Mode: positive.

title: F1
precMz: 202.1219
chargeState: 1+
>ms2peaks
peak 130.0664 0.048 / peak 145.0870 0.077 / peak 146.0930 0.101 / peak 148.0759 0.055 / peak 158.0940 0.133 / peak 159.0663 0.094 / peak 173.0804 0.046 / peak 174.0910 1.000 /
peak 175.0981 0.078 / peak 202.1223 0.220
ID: The ion is C13H16NO+. Likely class: Quinolines and derivatives. Estimated probability 1.00. tR 439 s.
Peaks:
  148.0759 = C9H10NO+ (C4H6 lost)
  174.0910 = C11H12NO+ (C2H4 lost)

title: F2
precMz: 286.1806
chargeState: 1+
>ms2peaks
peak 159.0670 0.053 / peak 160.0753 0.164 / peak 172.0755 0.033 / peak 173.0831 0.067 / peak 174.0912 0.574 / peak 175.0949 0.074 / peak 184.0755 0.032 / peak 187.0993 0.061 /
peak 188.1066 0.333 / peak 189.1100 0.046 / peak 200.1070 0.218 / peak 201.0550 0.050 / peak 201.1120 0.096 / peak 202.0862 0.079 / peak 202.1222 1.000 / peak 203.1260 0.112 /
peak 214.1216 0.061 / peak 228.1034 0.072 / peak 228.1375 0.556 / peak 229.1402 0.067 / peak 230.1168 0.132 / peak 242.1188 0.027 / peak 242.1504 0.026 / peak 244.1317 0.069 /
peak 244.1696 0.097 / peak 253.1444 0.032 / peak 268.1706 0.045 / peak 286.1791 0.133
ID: C18H24NO2+; most likely C18H23NO2 as [M+H]+. No structure assigned. Estimated probability 0.85. tR 382 s.
Peaks:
  160.0753 = C10H10NO+
  174.0912 = C11H12NO+
  188.1066 = C12H14NO+ (C6H10O lost)
  200.1070 = C13H14NO+ (C5H10O lost)
  202.0862 = C12H12NO2+ (C6H12 lost)
  214.1216 = C14H16NO+ (C4H8O lost)
  228.1375 = C15H18NO+ (C3H6O lost)
  230.1168 = C14H16NO2+ (C4H8 lost)
  244.1317 = C15H18NO2+ (C3H6 lost)
  244.1696 = C16H22NO+ (C2H2O lost)
  268.1706 = C18H22NO+ (H2O lost)
  286.1791 = C18H24NO2+ precursor

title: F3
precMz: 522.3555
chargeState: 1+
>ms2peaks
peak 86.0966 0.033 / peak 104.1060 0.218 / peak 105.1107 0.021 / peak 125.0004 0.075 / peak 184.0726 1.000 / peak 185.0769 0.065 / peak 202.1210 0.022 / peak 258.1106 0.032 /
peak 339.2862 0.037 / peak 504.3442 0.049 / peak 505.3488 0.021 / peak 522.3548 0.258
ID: lysophosphatidylcholine; LPC 18:1; C26H52NO7P; [M+H]+. tR 430 s.
Peaks:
  104.1060 = C5H14NO+
  125.0004 = C2H6O4P+
  184.0726 = C5H15NO4P+
  504.3442 = C26H51NO6P+ (H2O lost)
  522.3548 = C26H53NO7P+ precursor

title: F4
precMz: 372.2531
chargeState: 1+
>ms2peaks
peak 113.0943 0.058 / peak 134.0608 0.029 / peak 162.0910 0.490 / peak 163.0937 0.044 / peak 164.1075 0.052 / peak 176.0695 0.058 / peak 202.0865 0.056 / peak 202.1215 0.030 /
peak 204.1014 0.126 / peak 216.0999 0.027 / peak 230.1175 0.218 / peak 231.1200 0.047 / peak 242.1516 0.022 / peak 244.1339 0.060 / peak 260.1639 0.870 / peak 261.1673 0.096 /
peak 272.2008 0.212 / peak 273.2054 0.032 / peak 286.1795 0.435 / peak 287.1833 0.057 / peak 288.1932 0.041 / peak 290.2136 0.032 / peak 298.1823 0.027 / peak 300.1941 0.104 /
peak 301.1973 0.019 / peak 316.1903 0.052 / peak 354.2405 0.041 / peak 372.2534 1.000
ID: C23H34NO3+; most likely C23H33NO3 as [M+H]+. No structure assigned. Estimated probability 0.86. tR 422 s.
Peaks:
  113.0943 = C7H13O+
  162.0910 = C10H12NO+
  164.1075 = C10H14NO+
  176.0695 = C10H10NO2+
  202.0865 = C12H12NO2+
  204.1014 = C12H14NO2+
  230.1175 = C14H16NO2+
  244.1339 = C15H18NO2+
  260.1639 = C16H22NO2+
  272.2008 = C18H26NO+
  286.1795 = C18H24NO2+ (C5H10O lost)
  288.1932 = C18H26NO2+ (C5H8O lost)
  300.1941 = C19H26NO2+ (C4H8O lost)
  316.1903 = C19H26NO3+ (C4H8 lost)
  354.2405 = C23H32NO2+ (H2O lost)
  372.2534 = C23H34NO3+ precursor

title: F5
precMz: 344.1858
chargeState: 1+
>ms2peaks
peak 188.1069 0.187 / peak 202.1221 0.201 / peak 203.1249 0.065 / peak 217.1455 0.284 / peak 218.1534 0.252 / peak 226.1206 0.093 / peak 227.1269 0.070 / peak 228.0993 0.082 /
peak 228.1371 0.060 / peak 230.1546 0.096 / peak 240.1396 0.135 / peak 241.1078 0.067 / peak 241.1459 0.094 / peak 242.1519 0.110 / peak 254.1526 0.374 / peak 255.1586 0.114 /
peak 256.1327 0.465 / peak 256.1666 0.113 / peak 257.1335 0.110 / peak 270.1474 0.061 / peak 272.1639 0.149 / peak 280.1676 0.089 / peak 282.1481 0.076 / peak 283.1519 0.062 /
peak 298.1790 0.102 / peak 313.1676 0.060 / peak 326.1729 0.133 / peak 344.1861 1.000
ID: The ion is C20H26NO4+. Estimated probability 1.00. tR 395 s.
Peaks:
  188.1069 = C12H14NO+
  218.1534 = C14H20NO+
  226.1206 = C15H16NO+
  227.1269 = C12H19O4+
  228.0993 = C14H14NO2+
  228.1371 = C15H18NO+
  230.1546 = C15H20NO+
  242.1519 = C16H20NO+
  254.1526 = C17H20NO+ (C3H6O3 lost)
  256.1327 = C16H18NO2+ (C4H8O2 lost)
  256.1666 = C17H22NO+ (C3H4O3 lost)
  270.1474 = C17H20NO2+ (C3H6O2 lost)
  272.1639 = C17H22NO2+ (C3H4O2 lost)
  280.1676 = C19H22NO+ (CH2O2 + H2O lost)
  282.1481 = C18H20NO2+ (C2H6O2 lost)
  298.1790 = C19H24NO2+ (CH2O2 lost)
  326.1729 = C20H24NO3+ (H2O lost)
  344.1861 = C20H26NO4+ precursor

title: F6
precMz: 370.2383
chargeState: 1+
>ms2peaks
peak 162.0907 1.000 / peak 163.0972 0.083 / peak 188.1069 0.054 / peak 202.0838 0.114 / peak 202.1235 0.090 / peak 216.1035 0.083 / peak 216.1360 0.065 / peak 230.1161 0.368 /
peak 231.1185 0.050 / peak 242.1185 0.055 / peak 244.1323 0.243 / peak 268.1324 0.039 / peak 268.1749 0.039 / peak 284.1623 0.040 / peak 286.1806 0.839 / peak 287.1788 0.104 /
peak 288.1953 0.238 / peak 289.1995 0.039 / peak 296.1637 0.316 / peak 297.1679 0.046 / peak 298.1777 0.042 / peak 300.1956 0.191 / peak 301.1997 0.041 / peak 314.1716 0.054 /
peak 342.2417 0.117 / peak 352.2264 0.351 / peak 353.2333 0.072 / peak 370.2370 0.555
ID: The ion is C23H32NO3+. Estimated probability 0.97. tR 397 s.
Peaks:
  162.0907 = C10H12NO+
  188.1069 = C12H14NO+
  202.0838 = C12H12NO2+
  216.1360 = C14H18NO+
  230.1161 = C14H16NO2+
  242.1185 = C15H16NO2+
  244.1323 = C15H18NO2+
  286.1806 = C18H24NO2+ (C5H8O lost)
  287.1788 = C22H23+ (CH9NO3 lost)
  288.1953 = C18H26NO2+ (C5H6O lost)
  296.1637 = C19H22NO2+ (C4H10O lost)
  298.1777 = C19H24NO2+ (C4H8O lost)
  300.1956 = C19H26NO2+ (C4H6O lost)
  314.1716 = C19H24NO3+ (C4H8 lost)
  342.2417 = C22H32NO2+ (CO lost)
  352.2264 = C23H30NO2+ (H2O lost)
  370.2370 = C23H32NO3+ precursor

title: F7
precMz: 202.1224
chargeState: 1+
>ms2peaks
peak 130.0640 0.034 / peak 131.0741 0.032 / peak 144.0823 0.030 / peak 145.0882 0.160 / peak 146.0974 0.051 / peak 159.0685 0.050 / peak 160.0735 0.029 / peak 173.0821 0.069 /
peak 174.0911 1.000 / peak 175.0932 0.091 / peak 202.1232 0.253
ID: The ion is C13H16NO+. Likely class: Quinolines and derivatives. Estimated probability 1.00. tR 382 s.
Peaks:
  174.0911 = C11H12NO+ (C2H4 lost)

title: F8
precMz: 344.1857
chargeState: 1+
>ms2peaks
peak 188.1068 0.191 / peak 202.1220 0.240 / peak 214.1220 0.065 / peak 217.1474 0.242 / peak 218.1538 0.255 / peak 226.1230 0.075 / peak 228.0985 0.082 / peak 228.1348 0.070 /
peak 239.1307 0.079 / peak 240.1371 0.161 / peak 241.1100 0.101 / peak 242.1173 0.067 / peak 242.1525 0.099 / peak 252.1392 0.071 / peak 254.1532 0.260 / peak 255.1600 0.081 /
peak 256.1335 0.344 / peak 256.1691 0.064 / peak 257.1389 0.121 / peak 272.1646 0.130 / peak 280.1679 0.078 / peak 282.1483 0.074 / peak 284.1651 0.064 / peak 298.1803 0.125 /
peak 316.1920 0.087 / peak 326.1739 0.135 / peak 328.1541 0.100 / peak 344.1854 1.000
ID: The ion is C20H26NO4+. Estimated probability 1.00. tR 398 s.
Peaks:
  188.1068 = C12H14NO+
  214.1220 = C14H16NO+
  218.1538 = C14H20NO+
  226.1230 = C15H16NO+
  240.1371 = C16H18NO+
  242.1173 = C15H16NO2+
  242.1525 = C16H20NO+
  252.1392 = C17H18NO+ (C3H8O3 lost)
  254.1532 = C17H20NO+ (C3H6O3 lost)
  256.1335 = C16H18NO2+ (C4H8O2 lost)
  256.1691 = C17H22NO+ (C3H4O3 lost)
  272.1646 = C17H22NO2+ (C3H4O2 lost)
  280.1679 = C19H22NO+ (CH2O2 + H2O lost)
  282.1483 = C18H20NO2+ (C2H6O2 lost)
  284.1651 = C18H22NO2+ (C2H4O2 lost)
  298.1803 = C19H24NO2+ (CH2O2 lost)
  316.1920 = C19H26NO3+ (CO lost)
  326.1739 = C20H24NO3+ (H2O lost)
  328.1541 = C19H22NO4+ (CH4 lost)
  344.1854 = C20H26NO4+ precursor

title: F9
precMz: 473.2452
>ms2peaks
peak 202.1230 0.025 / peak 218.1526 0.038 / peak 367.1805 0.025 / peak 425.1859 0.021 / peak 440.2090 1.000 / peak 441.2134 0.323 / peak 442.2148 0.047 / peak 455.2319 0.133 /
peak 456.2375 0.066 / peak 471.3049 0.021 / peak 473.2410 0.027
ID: Unknown. tR 426 s.

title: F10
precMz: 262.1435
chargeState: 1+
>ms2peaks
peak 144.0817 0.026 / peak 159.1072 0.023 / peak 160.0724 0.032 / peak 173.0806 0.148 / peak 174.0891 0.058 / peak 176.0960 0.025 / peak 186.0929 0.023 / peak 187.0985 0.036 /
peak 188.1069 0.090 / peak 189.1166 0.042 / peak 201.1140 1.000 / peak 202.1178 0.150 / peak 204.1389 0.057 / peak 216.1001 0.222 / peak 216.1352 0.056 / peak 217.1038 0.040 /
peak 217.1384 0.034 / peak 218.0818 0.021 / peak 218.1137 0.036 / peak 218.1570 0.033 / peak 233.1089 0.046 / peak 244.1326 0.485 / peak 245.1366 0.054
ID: C15H20NO3+; most likely C15H19NO3 as [M+H]+. No structure assigned. Estimated probability 0.94. tR 389 s.
Ranked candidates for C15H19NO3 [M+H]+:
  CCN(CC)c1ccc2c(C)c(CO)c(=O)oc2c1: 22%
  other: 78%
Peaks:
  174.0891 = C11H12NO+ (C4H8O2 lost)
  188.1069 = C12H14NO+ (C3H6O2 lost)
  204.1389 = C13H18NO+ (C2H2O2 lost)
  216.1001 = C13H14NO2+ (C2H6O lost)
  244.1326 = C15H18NO2+ (H2O lost)

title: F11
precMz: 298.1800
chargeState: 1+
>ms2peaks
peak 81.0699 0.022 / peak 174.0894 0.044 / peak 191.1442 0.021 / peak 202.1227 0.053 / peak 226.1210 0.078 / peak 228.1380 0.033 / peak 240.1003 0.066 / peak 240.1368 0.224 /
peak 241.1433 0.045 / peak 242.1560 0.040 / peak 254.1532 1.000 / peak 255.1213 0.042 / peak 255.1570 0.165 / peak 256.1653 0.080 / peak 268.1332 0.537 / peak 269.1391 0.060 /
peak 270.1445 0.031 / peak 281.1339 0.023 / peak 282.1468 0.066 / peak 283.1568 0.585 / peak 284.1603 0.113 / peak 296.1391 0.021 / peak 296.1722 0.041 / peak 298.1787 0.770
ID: The ion is C19H24NO2+. Estimated probability 0.98. tR 405 s.
Peaks:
  174.0894 = C11H12NO+
  226.1210 = C15H16NO+ (C4H8O lost)
  240.1003 = C15H14NO2+ (C4H10 lost)
  240.1368 = C16H18NO+ (C3H6O lost)
  254.1532 = C17H20NO+ (C2H4O lost)
  268.1332 = C17H18NO2+ (C2H6 lost)
  282.1468 = C18H20NO2+ (CH4 lost)

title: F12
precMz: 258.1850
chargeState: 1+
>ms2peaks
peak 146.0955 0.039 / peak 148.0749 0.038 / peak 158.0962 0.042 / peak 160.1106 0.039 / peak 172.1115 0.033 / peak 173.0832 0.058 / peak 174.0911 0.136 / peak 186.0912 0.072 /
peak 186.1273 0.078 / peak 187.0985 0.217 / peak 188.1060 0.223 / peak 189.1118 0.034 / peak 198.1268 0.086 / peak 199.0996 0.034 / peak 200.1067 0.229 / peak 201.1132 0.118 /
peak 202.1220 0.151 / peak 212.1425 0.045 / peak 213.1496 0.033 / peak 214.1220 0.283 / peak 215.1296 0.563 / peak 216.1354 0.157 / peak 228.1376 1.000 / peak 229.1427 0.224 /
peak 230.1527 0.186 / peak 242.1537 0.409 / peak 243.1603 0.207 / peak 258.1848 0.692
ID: The ion is C17H24NO+. Estimated probability 0.99. tR 450 s.
Peaks:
  158.0962 = C11H12N+
  174.0911 = C11H12NO+ (C6H12 lost)
  186.0912 = C12H12NO+ (C5H12 lost)
  186.1273 = C13H16N+ (C4H8O lost)
  188.1060 = C12H14NO+ (C5H10 lost)
  198.1268 = C14H16N+ (C3H8O lost)
  200.1067 = C13H14NO+ (C4H10 lost)
  212.1425 = C15H18N+ (C2H6O lost)
  214.1220 = C14H16NO+ (C3H8 lost)
  228.1376 = C15H18NO+ (C2H6 lost)
  230.1527 = C15H20NO+ (C2H4 lost)
  242.1537 = C16H20NO+ (CH4 lost)
  258.1848 = C17H24NO+ precursor

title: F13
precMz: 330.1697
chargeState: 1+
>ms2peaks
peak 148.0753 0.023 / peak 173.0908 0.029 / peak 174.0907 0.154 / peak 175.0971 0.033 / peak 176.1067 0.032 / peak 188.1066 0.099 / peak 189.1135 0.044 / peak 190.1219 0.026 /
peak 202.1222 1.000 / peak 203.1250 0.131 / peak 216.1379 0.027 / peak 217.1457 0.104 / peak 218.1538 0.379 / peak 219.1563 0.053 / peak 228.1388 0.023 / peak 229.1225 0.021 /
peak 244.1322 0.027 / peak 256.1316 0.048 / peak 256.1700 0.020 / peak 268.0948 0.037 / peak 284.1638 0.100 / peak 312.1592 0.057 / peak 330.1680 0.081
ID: C19H24NO4+; most likely C19H23NO4 as [M+H]+. No structure assigned. Estimated probability 0.97. tR 371 s.
Peaks:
  174.0907 = C11H12NO+
  188.1066 = C12H14NO+
  218.1538 = C14H20NO+
  256.1316 = C16H18NO2+ (C3H6O2 lost)
  284.1638 = C18H22NO2+ (CH2O2 lost)
  312.1592 = C19H22NO3+ (H2O lost)
  330.1680 = C19H24NO4+ precursor

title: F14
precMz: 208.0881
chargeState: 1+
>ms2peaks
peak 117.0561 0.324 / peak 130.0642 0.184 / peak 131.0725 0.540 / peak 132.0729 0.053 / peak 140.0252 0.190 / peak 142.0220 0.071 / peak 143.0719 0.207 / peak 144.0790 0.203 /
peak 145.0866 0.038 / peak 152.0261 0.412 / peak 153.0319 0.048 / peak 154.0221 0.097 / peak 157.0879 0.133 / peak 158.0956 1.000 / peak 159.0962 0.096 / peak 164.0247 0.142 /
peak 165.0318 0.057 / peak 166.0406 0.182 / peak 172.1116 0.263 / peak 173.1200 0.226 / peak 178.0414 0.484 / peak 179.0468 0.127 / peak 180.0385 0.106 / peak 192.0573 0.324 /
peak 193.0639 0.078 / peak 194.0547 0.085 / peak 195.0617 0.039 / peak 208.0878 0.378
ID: C12H15ClN+; most likely C12H14ClN as [M+H]+. No structure assigned. Estimated probability 0.91. tR 425 s.
Peaks:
  130.0642 = C9H8N+ (C3H7Cl lost)
  140.0252 = C7H7ClN+ (C5H8 lost)
  144.0790 = C10H10N+ (C2H5Cl lost)
  152.0261 = C8H7ClN+ (C4H8 lost)
  158.0956 = C11H12N+ (CH3Cl lost)
  164.0247 = C9H7ClN+ (C3H8 lost)
  166.0406 = C9H9ClN+ (C3H6 lost)
  172.1116 = C12H14N+ (HCl lost)
  178.0414 = C10H9ClN+ (C2H6 lost)
  192.0573 = C11H11ClN+ (CH4 lost)
  208.0878 = C12H15ClN+ precursor

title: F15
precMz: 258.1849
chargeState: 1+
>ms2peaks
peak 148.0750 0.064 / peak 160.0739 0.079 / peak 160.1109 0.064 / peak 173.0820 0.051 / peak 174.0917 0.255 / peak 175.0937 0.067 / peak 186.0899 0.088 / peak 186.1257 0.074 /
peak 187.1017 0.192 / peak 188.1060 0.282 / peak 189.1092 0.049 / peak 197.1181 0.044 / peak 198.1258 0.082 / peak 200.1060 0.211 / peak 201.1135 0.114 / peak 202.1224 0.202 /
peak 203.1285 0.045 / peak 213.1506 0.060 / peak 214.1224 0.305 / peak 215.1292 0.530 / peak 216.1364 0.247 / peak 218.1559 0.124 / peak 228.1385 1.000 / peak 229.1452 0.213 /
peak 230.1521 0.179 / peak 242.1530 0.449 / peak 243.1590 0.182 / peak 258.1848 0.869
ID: The ion is C17H24NO+. Estimated probability 0.99. tR 449 s.
Peaks:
  148.0750 = C9H10NO+
  160.0739 = C10H10NO+ (C7H14 lost)
  160.1109 = C11H14N+ (C6H10O lost)
  174.0917 = C11H12NO+ (C6H12 lost)
  186.0899 = C12H12NO+ (C5H12 lost)
  186.1257 = C13H16N+ (C4H8O lost)
  188.1060 = C12H14NO+ (C5H10 lost)
  198.1258 = C14H16N+ (C3H8O lost)
  200.1060 = C13H14NO+ (C4H10 lost)
  214.1224 = C14H16NO+ (C3H8 lost)
  216.1364 = C14H18NO+ (C3H6 lost)
  228.1385 = C15H18NO+ (C2H6 lost)
  230.1521 = C15H20NO+ (C2H4 lost)
  242.1530 = C16H20NO+ (CH4 lost)
  258.1848 = C17H24NO+ precursor

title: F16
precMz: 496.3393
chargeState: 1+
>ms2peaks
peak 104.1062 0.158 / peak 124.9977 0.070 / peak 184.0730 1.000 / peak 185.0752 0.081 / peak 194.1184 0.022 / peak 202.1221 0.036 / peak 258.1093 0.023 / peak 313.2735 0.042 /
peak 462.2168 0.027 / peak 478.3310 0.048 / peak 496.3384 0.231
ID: Fragments are those of a lysophosphatidylcholine. Mass fits LPC 16:0, C24H50NO7P, as [M+H]+. tR 419 s.
Peaks:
  104.1062 = C5H14NO+
  184.0730 = C5H15NO4P+
  313.2735 = C19H37O3+
  478.3310 = C24H49NO6P+ (H2O lost)
  496.3384 = C24H51NO7P+ precursor

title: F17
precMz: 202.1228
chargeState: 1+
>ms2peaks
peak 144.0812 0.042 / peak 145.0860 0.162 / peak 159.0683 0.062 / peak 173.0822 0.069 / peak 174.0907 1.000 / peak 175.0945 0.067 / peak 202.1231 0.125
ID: The ion is C13H16NO+. Likely class: Quinolines and derivatives. Estimated probability 1.00. tR 405 s.
Peaks:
  144.0812 = C10H10N+ (C3H6O lost)
  174.0907 = C11H12NO+ (C2H4 lost)

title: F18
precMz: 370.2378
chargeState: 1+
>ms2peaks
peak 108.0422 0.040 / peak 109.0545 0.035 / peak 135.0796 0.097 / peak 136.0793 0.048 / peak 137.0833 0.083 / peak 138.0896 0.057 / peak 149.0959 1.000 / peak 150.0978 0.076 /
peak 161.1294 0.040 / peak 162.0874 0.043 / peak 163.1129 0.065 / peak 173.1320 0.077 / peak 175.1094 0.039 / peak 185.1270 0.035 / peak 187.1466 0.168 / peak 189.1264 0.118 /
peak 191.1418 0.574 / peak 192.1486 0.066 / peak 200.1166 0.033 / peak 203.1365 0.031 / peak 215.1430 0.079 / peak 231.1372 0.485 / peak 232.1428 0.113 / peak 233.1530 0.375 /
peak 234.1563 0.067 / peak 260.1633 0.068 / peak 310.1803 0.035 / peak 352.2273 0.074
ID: Best ion formula, uncertain: C23H32NO3+. Estimated probability 0.58. tR 429 s.
Peaks:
  135.0796 = C9H11O+
  138.0896 = C8H12NO+
  149.0959 = C10H13O+
  173.1320 = C13H17+
  187.1466 = C14H19+
  189.1264 = C13H17O+
  191.1418 = C13H19O+
  215.1430 = C15H19O+
  231.1372 = C15H19O2+
  233.1530 = C15H21O2+
  260.1633 = C16H22NO2+
  352.2273 = C23H30NO2+ (H2O lost)

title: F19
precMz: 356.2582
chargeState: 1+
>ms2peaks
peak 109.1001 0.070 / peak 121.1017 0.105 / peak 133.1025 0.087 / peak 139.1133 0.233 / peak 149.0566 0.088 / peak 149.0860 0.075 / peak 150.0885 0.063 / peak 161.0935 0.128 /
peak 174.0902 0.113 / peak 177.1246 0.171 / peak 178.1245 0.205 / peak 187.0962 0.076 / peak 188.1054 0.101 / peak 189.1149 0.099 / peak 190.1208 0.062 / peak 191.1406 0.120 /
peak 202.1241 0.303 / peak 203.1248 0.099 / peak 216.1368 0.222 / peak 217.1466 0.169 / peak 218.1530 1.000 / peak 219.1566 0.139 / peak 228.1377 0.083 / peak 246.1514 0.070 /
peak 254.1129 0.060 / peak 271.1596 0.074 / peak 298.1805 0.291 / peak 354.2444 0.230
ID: The ion is C23H34NO2+. This ion alone may not settle the call. Estimated probability 0.92. tR 372 s.
Peaks:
  109.1001 = C8H13+
  121.1017 = C9H13+
  174.0902 = C11H12NO+
  188.1054 = C12H14NO+
  190.1208 = C12H16NO+
  191.1406 = C13H19O+
  216.1368 = C14H18NO+
  218.1530 = C14H20NO+
  228.1377 = C15H18NO+
  298.1805 = C19H24NO2+ (C4H10 lost)

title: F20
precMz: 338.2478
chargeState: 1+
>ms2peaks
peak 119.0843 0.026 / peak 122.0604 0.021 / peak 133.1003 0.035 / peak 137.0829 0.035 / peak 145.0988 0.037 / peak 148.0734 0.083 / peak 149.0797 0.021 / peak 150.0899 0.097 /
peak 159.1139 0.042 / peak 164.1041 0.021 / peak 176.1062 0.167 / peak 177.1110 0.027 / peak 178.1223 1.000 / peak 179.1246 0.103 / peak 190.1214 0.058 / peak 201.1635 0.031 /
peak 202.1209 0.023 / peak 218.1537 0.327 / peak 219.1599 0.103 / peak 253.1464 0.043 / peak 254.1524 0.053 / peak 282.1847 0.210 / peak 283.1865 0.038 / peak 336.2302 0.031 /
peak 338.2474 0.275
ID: C23H32NO+; most likely C23H31NO as [M+H]+. No structure assigned. Estimated probability 0.97. tR 375 s.
Peaks:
  150.0899 = C9H12NO+
  176.1062 = C11H14NO+
  178.1223 = C11H16NO+
  190.1214 = C12H16NO+
  218.1537 = C14H20NO+
  254.1524 = C17H20NO+ (C6H12 lost)
  282.1847 = C19H24NO+ (C4H8 lost)
  338.2474 = C23H32NO+ precursor

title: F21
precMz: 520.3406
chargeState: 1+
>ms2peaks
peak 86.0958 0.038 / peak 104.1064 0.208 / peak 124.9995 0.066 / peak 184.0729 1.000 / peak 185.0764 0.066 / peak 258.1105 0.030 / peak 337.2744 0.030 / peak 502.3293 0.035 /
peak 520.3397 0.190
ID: lysophosphatidylcholine; LPC 18:2; C26H50NO7P; [M+H]+. The chain is known only by its carbons and double bonds. tR 409 s.
Peaks:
  104.1064 = C5H14NO+
  124.9995 = C2H6O4P+
  184.0729 = C5H15NO4P+
  520.3397 = C26H51NO7P+ precursor

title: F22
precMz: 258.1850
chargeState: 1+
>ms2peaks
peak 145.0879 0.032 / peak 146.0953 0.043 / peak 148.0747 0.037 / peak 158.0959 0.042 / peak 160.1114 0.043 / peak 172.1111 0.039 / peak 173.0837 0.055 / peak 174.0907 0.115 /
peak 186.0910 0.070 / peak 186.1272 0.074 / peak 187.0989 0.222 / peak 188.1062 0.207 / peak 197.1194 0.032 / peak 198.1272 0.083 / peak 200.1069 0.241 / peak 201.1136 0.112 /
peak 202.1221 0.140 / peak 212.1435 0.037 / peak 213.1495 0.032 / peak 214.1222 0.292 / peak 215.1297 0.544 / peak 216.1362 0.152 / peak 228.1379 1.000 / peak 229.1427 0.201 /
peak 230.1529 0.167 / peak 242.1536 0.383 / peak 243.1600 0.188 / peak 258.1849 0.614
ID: The ion is C17H24NO+. Estimated probability 0.99. tR 451 s.
Peaks:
  146.0953 = C10H12N+
  158.0959 = C11H12N+
  160.1114 = C11H14N+ (C6H10O lost)
  174.0907 = C11H12NO+ (C6H12 lost)
  186.0910 = C12H12NO+ (C5H12 lost)
  186.1272 = C13H16N+ (C4H8O lost)
  188.1062 = C12H14NO+ (C5H10 lost)
  198.1272 = C14H16N+ (C3H8O lost)
  200.1069 = C13H14NO+ (C4H10 lost)
  214.1222 = C14H16NO+ (C3H8 lost)
  216.1362 = C14H18NO+ (C3H6 lost)
  228.1379 = C15H18NO+ (C2H6 lost)
  230.1529 = C15H20NO+ (C2H4 lost)
  242.1536 = C16H20NO+ (CH4 lost)
  258.1849 = C17H24NO+ precursor

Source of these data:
Source given for the study: food metagenome
Acquired on: maXis
This injection: material: food and beverage; extract: ethanol; method: C18 RP-UHPLC, Bruker maXis Impact Q-TOF, positive mode LC-MS/MS
Project: Global Foodomics dataset 3500
Tags: food
Repository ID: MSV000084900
